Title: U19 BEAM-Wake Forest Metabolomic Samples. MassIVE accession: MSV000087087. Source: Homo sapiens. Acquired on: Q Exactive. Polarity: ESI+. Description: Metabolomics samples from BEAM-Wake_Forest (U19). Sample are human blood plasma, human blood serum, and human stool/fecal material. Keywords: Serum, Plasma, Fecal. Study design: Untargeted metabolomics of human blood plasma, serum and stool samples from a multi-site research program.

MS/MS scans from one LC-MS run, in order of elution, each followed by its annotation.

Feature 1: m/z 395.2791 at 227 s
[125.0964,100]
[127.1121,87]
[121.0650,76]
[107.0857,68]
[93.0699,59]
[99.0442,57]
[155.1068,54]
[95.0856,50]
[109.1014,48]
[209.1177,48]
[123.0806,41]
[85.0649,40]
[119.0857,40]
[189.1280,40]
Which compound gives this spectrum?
Level 4: C23H39O5+.
Peak assignments: 209.1177 C12H17O3+; 189.1280 C13H17O+; 155.1068 C9H15O2+; 127.1121 C8H15O+; 125.0964 C8H13O+; 123.0806 C8H11O+; 121.0650 C8H9O+; 119.0857 C9H11+; 109.1014 C8H13+; 107.0857 C8H11+; 99.0442 C5H7O2+; 95.0856 C7H11+; 93.0699 C7H9+; 85.0649 C5H9O+

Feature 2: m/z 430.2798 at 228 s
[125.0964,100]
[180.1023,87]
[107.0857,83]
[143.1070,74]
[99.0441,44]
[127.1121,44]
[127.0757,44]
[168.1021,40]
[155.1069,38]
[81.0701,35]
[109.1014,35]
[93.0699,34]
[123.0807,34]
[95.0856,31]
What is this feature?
The ion is C22H40NO7+.
Peak assignments: 180.1023 C10H14NO2+; 168.1021 C9H14NO2+; 155.1069 C9H15O2+; 143.1070 C8H15O2+; 127.1121 C8H15O+; 127.0757 C7H11O2+; 125.0964 C8H13O+; 123.0807 C8H11O+; 109.1014 C8H13+; 107.0857 C8H11+; 99.0441 C5H7O2+; 95.0856 C7H11+; 93.0699 C7H9+; 81.0701 C6H9+

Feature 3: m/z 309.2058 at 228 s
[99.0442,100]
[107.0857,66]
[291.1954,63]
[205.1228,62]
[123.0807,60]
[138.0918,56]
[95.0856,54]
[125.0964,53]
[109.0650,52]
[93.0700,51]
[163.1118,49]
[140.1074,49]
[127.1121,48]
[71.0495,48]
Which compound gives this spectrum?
The ion is C18H29O4+.
Peak assignments: 291.1954 C18H27O3+; 205.1228 C13H17O2+; 163.1118 C11H15O+; 127.1121 C8H15O+; 125.0964 C8H13O+; 123.0807 C8H11O+; 109.0650 C7H9O+; 107.0857 C8H11+; 99.0442 C5H7O2+; 95.0856 C7H11+; 93.0700 C7H9+; 71.0495 C4H7O+

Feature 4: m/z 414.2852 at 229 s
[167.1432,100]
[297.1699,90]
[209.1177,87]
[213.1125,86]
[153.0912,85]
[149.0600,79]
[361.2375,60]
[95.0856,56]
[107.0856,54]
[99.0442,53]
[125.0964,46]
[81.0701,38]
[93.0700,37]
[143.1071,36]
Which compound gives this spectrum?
The ion is C22H40NO6+.
Peak assignments: 361.2375 C22H33O4+; 297.1699 C16H25O5+; 213.1125 C11H17O4+; 209.1177 C12H17O3+; 167.1432 C11H19O+; 153.0912 C9H13O2+; 149.0600 C9H9O2+; 143.1071 C8H15O2+; 125.0964 C8H13O+; 107.0856 C8H11+; 99.0442 C5H7O2+; 95.0856 C7H11+; 93.0700 C7H9+; 81.0701 C6H9+

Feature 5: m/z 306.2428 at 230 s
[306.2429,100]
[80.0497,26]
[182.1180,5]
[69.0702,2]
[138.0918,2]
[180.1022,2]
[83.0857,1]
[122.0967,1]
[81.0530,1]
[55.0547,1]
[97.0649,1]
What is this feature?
The ion is C19H32NO2+.
Peak assignments: 306.2429 precursor; 182.1180 C10H16NO2+; 180.1022 C10H14NO2+; 138.0918 C8H12NO+; 122.0967 C8H12N+; 97.0649 C6H9O+; 83.0857 C6H11+; 80.0497 C5H6N+; 69.0702 C5H9+; 55.0547 C4H7+

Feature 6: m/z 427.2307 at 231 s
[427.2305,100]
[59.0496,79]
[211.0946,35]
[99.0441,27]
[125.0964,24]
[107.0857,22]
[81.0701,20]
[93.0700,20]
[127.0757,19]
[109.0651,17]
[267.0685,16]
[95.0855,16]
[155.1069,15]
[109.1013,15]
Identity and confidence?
Ion C20H36NaO8+, likely [M+Na]+ of C20H36O8; structure open.
Peak assignments: 427.2305 precursor; 211.0946 C9H16NaO4+; 155.1069 C9H15O2+; 127.0757 C7H11O2+; 125.0964 C8H13O+; 109.1013 C8H13+; 109.0651 C7H9O+; 107.0857 C8H11+; 99.0441 C5H7O2+; 95.0855 C7H11+; 93.0700 C7H9+; 81.0701 C6H9+; 59.0496 C3H7O+

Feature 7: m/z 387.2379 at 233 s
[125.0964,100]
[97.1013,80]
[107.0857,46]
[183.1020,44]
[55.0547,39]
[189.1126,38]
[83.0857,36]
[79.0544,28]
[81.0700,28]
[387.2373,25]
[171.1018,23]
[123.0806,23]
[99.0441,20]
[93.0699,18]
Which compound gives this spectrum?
The ion is C20H35O7+.
Peak assignments: 387.2373 precursor; 189.1126 C9H17O4+; 183.1020 C10H15O3+; 171.1018 C9H15O3+; 125.0964 C8H13O+; 123.0806 C8H11O+; 107.0857 C8H11+; 99.0441 C5H7O2+; 97.1013 C7H13+; 93.0699 C7H9+; 83.0857 C6H11+; 81.0700 C6H9+; 79.0544 C6H7+; 55.0547 C4H7+

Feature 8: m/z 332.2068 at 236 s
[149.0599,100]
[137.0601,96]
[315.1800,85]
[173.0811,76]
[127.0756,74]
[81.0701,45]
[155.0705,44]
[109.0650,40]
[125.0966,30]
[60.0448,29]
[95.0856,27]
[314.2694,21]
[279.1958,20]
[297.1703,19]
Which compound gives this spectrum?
The ion is C16H30NO6+.
Peak assignments: 315.1800 C16H27O6+; 297.1703 C16H25O5+; 173.0811 C8H13O4+; 155.0705 C8H11O3+; 149.0599 C9H9O2+; 137.0601 C8H9O2+; 127.0756 C7H11O2+; 125.0966 C8H13O+; 109.0650 C7H9O+; 95.0856 C7H11+; 81.0701 C6H9+

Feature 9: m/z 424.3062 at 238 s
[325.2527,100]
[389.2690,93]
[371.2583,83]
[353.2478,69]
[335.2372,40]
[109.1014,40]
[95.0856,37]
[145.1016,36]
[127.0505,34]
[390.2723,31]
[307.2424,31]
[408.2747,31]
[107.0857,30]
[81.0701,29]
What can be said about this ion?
The ion is C24H42NO5+.
Peak assignments: 408.2747 C23H38NO5+; 389.2690 C24H37O4+; 371.2583 C24H35O3+; 353.2478 C24H33O2+; 335.2372 C24H31O+; 325.2527 C23H33O+; 307.2424 C23H31+; 145.1016 C11H13+; 109.1014 C8H13+; 107.0857 C8H11+; 95.0856 C7H11+; 81.0701 C6H9+

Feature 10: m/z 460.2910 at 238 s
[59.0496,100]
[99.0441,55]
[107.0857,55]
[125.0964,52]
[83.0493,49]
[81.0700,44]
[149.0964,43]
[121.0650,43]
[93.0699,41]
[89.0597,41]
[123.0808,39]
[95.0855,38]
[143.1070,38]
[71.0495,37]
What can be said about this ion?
The ion is C23H42NO8+.
Peak assignments: 149.0964 C10H13O+; 143.1070 C8H15O2+; 125.0964 C8H13O+; 123.0808 C8H11O+; 121.0650 C8H9O+; 107.0857 C8H11+; 99.0441 C5H7O2+; 95.0855 C7H11+; 93.0699 C7H9+; 89.0597 C4H9O2+; 83.0493 C5H7O+; 81.0700 C6H9+; 71.0495 C4H7O+; 59.0496 C3H7O+

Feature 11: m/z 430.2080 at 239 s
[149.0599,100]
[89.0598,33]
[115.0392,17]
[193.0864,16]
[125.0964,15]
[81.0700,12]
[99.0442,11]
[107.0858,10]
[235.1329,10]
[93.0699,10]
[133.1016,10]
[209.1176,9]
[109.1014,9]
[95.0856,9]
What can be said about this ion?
Ion C20H32NO9+, likely [M+NH4]+ of C20H28O9; structure open. Class: Benzene and substituted derivatives.
Peak assignments: 235.1329 C14H19O3+; 209.1176 C12H17O3+; 193.0864 C11H13O3+; 149.0599 C9H9O2+; 133.1016 C10H13+; 125.0964 C8H13O+; 115.0392 C5H7O3+; 109.1014 C8H13+; 107.0858 C8H11+; 99.0442 C5H7O2+; 95.0856 C7H11+; 93.0699 C7H9+; 89.0598 C4H9O2+; 81.0700 C6H9+
Ranked candidates for C20H28O9 [M+NH4]+: O=C(CCCC(=O)OCCOCCOC(=O)c1ccccc1)OCCOCCO (in silico) (0.13); something else (0.87)

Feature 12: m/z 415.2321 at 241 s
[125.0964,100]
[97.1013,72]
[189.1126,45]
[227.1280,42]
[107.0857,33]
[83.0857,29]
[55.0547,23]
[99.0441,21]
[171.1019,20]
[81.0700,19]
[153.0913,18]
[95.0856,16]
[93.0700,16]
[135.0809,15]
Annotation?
The ion is C21H35O8+.
Peak assignments: 227.1280 C12H19O4+; 189.1126 C9H17O4+; 171.1019 C9H15O3+; 153.0913 C9H13O2+; 135.0809 C9H11O+; 125.0964 C8H13O+; 107.0857 C8H11+; 99.0441 C5H7O2+; 97.1013 C7H13+; 95.0856 C7H11+; 93.0700 C7H9+; 83.0857 C6H11+; 81.0700 C6H9+; 55.0547 C4H7+

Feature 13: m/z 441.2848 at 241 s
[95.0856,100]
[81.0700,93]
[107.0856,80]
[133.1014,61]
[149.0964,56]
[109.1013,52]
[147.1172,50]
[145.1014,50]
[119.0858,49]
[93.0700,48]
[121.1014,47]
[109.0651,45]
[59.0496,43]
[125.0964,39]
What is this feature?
Tentative composition C24H41O7+.
Peak assignments: 149.0964 C10H13O+; 147.1172 C11H15+; 145.1014 C11H13+; 133.1014 C10H13+; 125.0964 C8H13O+; 121.1014 C9H13+; 119.0858 C9H11+; 109.1013 C8H13+; 109.0651 C7H9O+; 107.0856 C8H11+; 95.0856 C7H11+; 93.0700 C7H9+; 81.0700 C6H9+; 59.0496 C3H7O+

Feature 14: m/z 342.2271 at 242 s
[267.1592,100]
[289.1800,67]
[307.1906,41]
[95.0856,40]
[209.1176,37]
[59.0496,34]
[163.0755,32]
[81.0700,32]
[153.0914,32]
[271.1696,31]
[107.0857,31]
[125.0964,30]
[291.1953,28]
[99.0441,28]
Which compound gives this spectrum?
The ion is C18H32NO5+.
Peak assignments: 307.1906 C18H27O4+; 289.1800 C18H25O3+; 271.1696 C18H23O2+; 267.1592 C15H23O4+; 209.1176 C12H17O3+; 163.0755 C10H11O2+; 153.0914 C9H13O2+; 125.0964 C8H13O+; 107.0857 C8H11+; 99.0441 C5H7O2+; 95.0856 C7H11+; 81.0700 C6H9+; 59.0496 C3H7O+

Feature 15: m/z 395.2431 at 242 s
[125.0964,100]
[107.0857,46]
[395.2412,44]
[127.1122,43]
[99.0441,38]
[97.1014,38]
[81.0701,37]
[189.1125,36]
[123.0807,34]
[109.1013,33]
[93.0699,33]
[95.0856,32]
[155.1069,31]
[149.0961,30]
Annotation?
Tentative composition C22H35O6+.
Peak assignments: 395.2412 precursor; 189.1125 C9H17O4+; 155.1069 C9H15O2+; 149.0961 C10H13O+; 127.1122 C8H15O+; 125.0964 C8H13O+; 123.0807 C8H11O+; 109.1013 C8H13+; 107.0857 C8H11+; 99.0441 C5H7O2+; 97.1014 C7H13+; 95.0856 C7H11+; 93.0699 C7H9+; 81.0701 C6H9+

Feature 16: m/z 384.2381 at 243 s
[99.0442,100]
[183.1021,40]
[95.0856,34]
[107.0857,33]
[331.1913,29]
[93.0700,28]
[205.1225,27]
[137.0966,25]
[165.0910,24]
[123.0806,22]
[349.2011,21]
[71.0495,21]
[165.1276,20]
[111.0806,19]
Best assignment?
The ion is C20H34NO6+.
Peak assignments: 349.2011 C20H29O5+; 331.1913 C20H27O4+; 205.1225 C13H17O2+; 183.1021 C10H15O3+; 165.1276 C11H17O+; 165.0910 C10H13O2+; 137.0966 C9H13O+; 123.0806 C8H11O+; 111.0806 C7H11O+; 107.0857 C8H11+; 99.0442 C5H7O2+; 95.0856 C7H11+; 93.0700 C7H9+; 71.0495 C4H7O+

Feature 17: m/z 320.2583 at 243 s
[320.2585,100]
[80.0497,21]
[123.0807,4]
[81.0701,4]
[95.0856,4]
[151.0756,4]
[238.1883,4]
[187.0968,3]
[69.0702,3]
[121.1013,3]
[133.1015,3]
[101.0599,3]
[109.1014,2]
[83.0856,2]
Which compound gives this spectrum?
The ion is C20H34NO2+.
Peak assignments: 320.2585 precursor; 151.0756 C9H11O2+; 133.1015 C10H13+; 123.0807 C8H11O+; 121.1013 C9H13+; 109.1014 C8H13+; 101.0599 C5H9O2+; 95.0856 C7H11+; 83.0856 C6H11+; 81.0701 C6H9+; 80.0497 C5H6N+; 69.0702 C5H9+
Ranked candidates for C20H34NO2 [M]+: 15-pyridin-1-ium-1-ylpentadecanoic acid, O=C(O)CCCCCCCCCCCCCC[n+]1ccccc1 (0.25); something else (0.75)

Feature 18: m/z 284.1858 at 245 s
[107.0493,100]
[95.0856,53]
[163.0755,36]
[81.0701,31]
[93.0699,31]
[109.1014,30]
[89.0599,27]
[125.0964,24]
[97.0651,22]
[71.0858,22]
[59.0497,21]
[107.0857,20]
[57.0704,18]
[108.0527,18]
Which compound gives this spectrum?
Ion C15H26NO4+, likely [M+NH4]+ of C15H22O4; structure open.
Peak assignments: 125.0964 C8H13O+; 109.1014 C8H13+; 107.0857 C8H11+; 107.0493 C7H7O+; 97.0651 C6H9O+; 95.0856 C7H11+; 93.0699 C7H9+; 81.0701 C6H9+; 71.0858 C5H11+; 59.0497 C3H7O+; 57.0704 C4H9+

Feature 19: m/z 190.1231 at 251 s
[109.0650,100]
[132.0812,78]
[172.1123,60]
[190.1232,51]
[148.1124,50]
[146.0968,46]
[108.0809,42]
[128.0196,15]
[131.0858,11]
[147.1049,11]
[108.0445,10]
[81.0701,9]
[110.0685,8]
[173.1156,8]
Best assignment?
The ion is C12H16NO+.
Peak assignments: 190.1232 precursor; 172.1123 C12H14N+; 148.1124 C10H14N+; 147.1049 C10H13N+•; 146.0968 C10H12N+; 132.0812 C9H10N+; 131.0858 C10H11+; 109.0650 C7H9O+; 108.0809 C7H10N+; 108.0445 C6H6NO+; 81.0701 C6H9+

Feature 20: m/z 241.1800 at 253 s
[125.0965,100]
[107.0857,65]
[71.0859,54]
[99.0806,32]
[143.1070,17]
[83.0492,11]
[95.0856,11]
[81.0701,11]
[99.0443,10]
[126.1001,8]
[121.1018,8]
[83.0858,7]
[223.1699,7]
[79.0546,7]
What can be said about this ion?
The ion is C14H25O3+.
Peak assignments: 223.1699 C14H23O2+; 143.1070 C8H15O2+; 125.0965 C8H13O+; 121.1018 C9H13+; 107.0857 C8H11+; 99.0806 C6H11O+; 99.0443 C5H7O2+; 95.0856 C7H11+; 83.0858 C6H11+; 83.0492 C5H7O+; 81.0701 C6H9+; 79.0546 C6H7+; 71.0859 C5H11+

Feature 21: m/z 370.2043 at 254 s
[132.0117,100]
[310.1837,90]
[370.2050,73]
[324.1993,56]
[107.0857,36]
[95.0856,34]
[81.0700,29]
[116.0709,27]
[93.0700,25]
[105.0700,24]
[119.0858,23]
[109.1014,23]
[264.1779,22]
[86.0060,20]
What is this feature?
Ion C19H32NO4S+, likely [M+H]+ of C19H31NO4S; structure open.
Peak assignments: 370.2050 precursor; 324.1993 C18H30NO2S+; 310.1837 C17H28NO2S+; 264.1779 C16H26NS+; 132.0117 C4H6NO2S+; 119.0858 C9H11+; 116.0709 C5H10NO2+; 109.1014 C8H13+; 107.0857 C8H11+; 105.0700 C8H9+; 95.0856 C7H11+; 93.0700 C7H9+; 86.0060 C3H4NS+; 81.0700 C6H9+

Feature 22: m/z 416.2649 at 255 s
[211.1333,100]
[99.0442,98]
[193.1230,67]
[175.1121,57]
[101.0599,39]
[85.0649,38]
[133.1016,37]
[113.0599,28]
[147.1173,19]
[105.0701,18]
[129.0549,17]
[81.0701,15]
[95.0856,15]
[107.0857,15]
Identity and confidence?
Ion C21H38NO7+, likely [M+NH4]+ of C21H34O7; structure open.
Peak assignments: 211.1333 C12H19O3+; 193.1230 C12H17O2+; 175.1121 C12H15O+; 147.1173 C11H15+; 133.1016 C10H13+; 129.0549 C6H9O3+; 113.0599 C6H9O2+; 107.0857 C8H11+; 105.0701 C8H9+; 101.0599 C5H9O2+; 99.0442 C5H7O2+; 95.0856 C7H11+; 85.0649 C5H9O+; 81.0701 C6H9+

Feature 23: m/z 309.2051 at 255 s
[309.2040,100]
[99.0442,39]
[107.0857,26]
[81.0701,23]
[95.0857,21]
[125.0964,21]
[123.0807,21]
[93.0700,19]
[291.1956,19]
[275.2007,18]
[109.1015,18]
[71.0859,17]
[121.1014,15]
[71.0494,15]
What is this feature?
No annotation.

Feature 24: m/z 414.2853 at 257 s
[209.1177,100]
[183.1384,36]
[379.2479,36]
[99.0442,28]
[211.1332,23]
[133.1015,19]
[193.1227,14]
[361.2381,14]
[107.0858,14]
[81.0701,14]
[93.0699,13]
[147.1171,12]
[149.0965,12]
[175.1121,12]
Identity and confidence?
The ion is C22H40NO6+.
Peak assignments: 379.2479 C22H35O5+; 361.2381 C22H33O4+; 211.1332 C12H19O3+; 209.1177 C12H17O3+; 193.1227 C12H17O2+; 183.1384 C11H19O2+; 175.1121 C12H15O+; 149.0965 C10H13O+; 147.1171 C11H15+; 133.1015 C10H13+; 107.0858 C8H11+; 99.0442 C5H7O2+; 93.0699 C7H9+; 81.0701 C6H9+

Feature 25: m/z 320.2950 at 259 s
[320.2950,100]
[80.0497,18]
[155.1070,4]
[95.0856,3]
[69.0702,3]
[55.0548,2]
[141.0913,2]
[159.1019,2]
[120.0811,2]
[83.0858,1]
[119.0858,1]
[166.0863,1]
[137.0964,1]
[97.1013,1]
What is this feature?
The ion is C21H38NO+.
Peak assignments: 320.2950 precursor; 137.0964 C9H13O+; 120.0811 C8H10N+; 119.0858 C9H11+; 97.1013 C7H13+; 95.0856 C7H11+; 83.0858 C6H11+; 80.0497 C5H6N+; 69.0702 C5H9+; 55.0548 C4H7+

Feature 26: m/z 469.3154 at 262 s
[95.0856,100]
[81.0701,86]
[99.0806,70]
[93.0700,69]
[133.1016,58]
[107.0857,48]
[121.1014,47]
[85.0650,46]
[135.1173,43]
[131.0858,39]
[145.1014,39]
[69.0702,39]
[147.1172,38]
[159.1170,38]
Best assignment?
Tentative composition C26H45O7+. Another ion of the same compound would help confirm this.
Peak assignments: 159.1170 C12H15+; 147.1172 C11H15+; 145.1014 C11H13+; 135.1173 C10H15+; 133.1016 C10H13+; 131.0858 C10H11+; 121.1014 C9H13+; 107.0857 C8H11+; 99.0806 C6H11O+; 95.0856 C7H11+; 93.0700 C7H9+; 85.0650 C5H9O+; 81.0701 C6H9+; 69.0702 C5H9+

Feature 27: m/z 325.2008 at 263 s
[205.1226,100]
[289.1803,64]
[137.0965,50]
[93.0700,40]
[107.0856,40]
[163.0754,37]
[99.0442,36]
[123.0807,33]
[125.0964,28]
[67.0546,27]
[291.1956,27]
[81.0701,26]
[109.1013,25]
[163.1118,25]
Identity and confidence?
The ion is C18H29O5+.
Peak assignments: 289.1803 C18H25O3+; 205.1226 C13H17O2+; 163.1118 C11H15O+; 163.0754 C10H11O2+; 137.0965 C9H13O+; 125.0964 C8H13O+; 123.0807 C8H11O+; 109.1013 C8H13+; 107.0856 C8H11+; 99.0442 C5H7O2+; 93.0700 C7H9+; 81.0701 C6H9+; 67.0546 C5H7+

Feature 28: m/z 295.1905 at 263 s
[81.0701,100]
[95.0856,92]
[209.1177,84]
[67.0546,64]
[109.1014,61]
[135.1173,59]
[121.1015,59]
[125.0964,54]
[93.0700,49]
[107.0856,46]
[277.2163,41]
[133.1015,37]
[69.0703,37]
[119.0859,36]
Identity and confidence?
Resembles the [M+H-H2O]+ spectrum of FA 18:3;O2 (m/z 293.2111); the precursor differs by +O -CH2. Ion formula C17H27O4+. The formula is firmer than the structure.
Peak assignments: 135.1173 C10H15+; 133.1015 C10H13+; 125.0964 C8H13O+; 121.1015 C9H13+; 119.0859 C9H11+; 109.1014 C8H13+; 107.0856 C8H11+; 95.0856 C7H11+; 93.0700 C7H9+; 81.0701 C6H9+; 69.0703 C5H9+; 67.0546 C5H7+

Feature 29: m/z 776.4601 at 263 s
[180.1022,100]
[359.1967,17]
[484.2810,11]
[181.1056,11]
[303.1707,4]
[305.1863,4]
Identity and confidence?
Unknown.

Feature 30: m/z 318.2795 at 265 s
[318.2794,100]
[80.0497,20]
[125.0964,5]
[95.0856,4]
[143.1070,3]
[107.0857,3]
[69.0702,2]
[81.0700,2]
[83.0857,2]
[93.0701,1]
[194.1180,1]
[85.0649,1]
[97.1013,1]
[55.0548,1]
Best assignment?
The ion is C21H36NO+.
Peak assignments: 318.2794 precursor; 125.0964 C8H13O+; 107.0857 C8H11+; 97.1013 C7H13+; 95.0856 C7H11+; 93.0701 C7H9+; 85.0649 C5H9O+; 83.0857 C6H11+; 81.0700 C6H9+; 80.0497 C5H6N+; 69.0702 C5H9+; 55.0548 C4H7+
Ranked candidates for C21H36NO [M]+: 16-pyridin-1-ium-1-ylhexadecanal, O=CCCCCCCCCCCCCCCC[n+]1ccccc1 (0.06); CC(=O)CCCCCCCCCCCCCC[n+]1ccccc1 (in silico) (0.05); something else (0.89)

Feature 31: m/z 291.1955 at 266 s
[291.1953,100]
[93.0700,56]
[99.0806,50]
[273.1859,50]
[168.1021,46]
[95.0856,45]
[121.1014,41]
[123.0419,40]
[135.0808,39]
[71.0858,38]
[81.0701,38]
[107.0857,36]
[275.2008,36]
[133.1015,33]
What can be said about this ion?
The ion is C18H27O3+.
Peak assignments: 291.1953 precursor; 273.1859 C18H25O2+; 135.0808 C9H11O+; 133.1015 C10H13+; 121.1014 C9H13+; 107.0857 C8H11+; 99.0806 C6H11O+; 95.0856 C7H11+; 93.0700 C7H9+; 81.0701 C6H9+; 71.0858 C5H11+

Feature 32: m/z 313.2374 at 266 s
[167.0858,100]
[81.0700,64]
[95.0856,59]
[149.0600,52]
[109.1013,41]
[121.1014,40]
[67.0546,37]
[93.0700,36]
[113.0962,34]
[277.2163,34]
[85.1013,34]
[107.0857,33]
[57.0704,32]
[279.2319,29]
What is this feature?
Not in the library, but it fragments like FA 18:3;O offset by +18.0106 = +H2O. Ion formula C18H33O4+. The link is tentative.
Peak assignments: 277.2163 C18H29O2+; 121.1014 C9H13+; 113.0962 C7H13O+; 109.1013 C8H13+; 107.0857 C8H11+; 95.0856 C7H11+; 93.0700 C7H9+; 85.1013 C6H13+; 81.0700 C6H9+; 67.0546 C5H7+; 57.0704 C4H9+

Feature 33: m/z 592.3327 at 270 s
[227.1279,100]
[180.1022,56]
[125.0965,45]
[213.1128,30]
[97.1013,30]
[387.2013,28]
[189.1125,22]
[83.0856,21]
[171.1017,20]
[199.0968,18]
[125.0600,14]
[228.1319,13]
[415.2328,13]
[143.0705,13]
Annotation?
The ion is C28H50NO12+. Class: Glycerolipids.
Peak assignments: 415.2328 C21H35O8+; 387.2013 C19H31O8+; 227.1279 C12H19O4+; 213.1128 C11H17O4+; 199.0968 C10H15O4+; 189.1125 C9H17O4+; 180.1022 C10H14NO2+; 171.1017 C9H15O3+; 143.0705 C7H11O3+; 125.0965 C8H13O+; 125.0600 C7H9O2+; 97.1013 C7H13+; 83.0856 C6H11+
